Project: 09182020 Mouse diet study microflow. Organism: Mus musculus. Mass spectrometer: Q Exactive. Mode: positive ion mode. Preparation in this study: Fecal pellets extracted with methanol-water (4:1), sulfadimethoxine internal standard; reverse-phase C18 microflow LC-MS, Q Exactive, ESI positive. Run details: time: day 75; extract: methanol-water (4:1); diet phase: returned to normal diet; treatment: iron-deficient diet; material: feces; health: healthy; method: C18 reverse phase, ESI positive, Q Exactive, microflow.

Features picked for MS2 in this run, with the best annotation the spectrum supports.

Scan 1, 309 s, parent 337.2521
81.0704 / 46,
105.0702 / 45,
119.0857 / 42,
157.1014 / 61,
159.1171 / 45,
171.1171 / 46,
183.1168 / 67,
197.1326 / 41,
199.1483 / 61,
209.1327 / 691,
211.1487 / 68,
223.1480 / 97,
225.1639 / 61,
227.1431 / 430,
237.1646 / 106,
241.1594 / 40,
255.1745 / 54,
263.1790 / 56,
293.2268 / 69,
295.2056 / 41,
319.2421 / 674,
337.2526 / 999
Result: Ion formula probably C24H33O+.
Annotated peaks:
81.0704 C6H9+
105.0702 C8H9+
119.0857 C9H11+
157.1014 C12H13+
159.1171 C12H15+
171.1171 C13H15+
183.1168 C14H15+
197.1326 C15H17+
199.1483 C15H19+
209.1327 C16H17+
211.1487 C16H19+
223.1480 C17H19+
225.1639 C17H21+
227.1431 C16H19O+
237.1646 C18H21+
241.1594 C17H21O+ (C7H12 lost)
255.1745 C18H23O+ (C6H10 lost)
263.1790 C20H23+ (C4H10O lost)
293.2268 C22H29+ (C2H4O lost)
295.2056 C21H27O+ (C3H6 lost)
319.2421 C24H31+ (H2O lost)
337.2526 precursor

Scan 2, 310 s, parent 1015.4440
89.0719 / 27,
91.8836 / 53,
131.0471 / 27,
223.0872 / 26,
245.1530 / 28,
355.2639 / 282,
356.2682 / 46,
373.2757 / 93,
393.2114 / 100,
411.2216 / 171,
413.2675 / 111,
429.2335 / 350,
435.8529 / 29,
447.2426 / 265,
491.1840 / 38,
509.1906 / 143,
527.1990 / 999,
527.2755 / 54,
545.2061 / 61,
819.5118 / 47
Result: Unknown.

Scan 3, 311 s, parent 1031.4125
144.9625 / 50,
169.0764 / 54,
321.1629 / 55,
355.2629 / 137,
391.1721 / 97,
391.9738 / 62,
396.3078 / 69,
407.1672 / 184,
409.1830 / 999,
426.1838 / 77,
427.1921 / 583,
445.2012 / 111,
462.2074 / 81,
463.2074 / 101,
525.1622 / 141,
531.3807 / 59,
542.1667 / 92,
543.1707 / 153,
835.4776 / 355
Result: No confident match or formula.

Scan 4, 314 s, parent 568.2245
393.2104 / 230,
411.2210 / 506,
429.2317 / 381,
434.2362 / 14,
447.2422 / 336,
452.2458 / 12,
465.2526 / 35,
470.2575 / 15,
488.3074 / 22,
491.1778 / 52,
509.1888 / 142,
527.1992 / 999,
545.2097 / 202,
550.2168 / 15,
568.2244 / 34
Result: No confident match or formula.

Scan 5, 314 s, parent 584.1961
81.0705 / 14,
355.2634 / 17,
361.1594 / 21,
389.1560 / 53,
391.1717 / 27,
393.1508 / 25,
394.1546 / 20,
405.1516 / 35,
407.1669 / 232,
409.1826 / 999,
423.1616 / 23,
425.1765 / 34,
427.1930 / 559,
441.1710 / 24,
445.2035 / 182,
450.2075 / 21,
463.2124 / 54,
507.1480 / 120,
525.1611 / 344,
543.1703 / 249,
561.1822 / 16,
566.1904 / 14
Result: Unassigned.

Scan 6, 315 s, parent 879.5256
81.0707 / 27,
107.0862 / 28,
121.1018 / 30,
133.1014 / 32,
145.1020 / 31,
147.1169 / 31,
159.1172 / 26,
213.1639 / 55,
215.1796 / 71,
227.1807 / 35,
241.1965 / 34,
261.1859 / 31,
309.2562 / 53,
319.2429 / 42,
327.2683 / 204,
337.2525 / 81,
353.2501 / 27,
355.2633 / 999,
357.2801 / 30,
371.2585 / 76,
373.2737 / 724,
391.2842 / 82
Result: Unknown.

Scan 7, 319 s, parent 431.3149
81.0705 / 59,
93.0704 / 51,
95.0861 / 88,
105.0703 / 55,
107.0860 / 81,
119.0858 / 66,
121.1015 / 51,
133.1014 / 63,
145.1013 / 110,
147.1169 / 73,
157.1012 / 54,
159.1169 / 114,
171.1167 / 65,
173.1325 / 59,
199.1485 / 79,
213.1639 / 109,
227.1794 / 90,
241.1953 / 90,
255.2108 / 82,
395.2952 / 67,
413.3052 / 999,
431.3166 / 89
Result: The ion is C27H43O4+. Class: Steroids and steroid derivatives.
Annotated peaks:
81.0705 C6H9+
93.0704 C7H9+
95.0861 C7H11+
105.0703 C8H9+
107.0860 C8H11+
119.0858 C9H11+
121.1015 C9H13+
133.1014 C10H13+
145.1013 C11H13+
147.1169 C11H15+
157.1012 C12H13+
159.1169 C12H15+
171.1167 C13H15+
173.1325 C13H17+
199.1485 C15H19+
213.1639 C16H21+
227.1794 C17H23+
241.1953 C18H25+
255.2108 C19H27+
395.2952 C27H39O2+ (2 H2O lost)
413.3052 C27H41O3+ (H2O lost)
431.3166 precursor

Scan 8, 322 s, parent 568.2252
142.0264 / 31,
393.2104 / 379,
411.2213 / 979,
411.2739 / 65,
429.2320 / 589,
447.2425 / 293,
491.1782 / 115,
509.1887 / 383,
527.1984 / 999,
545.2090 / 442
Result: Unassigned.
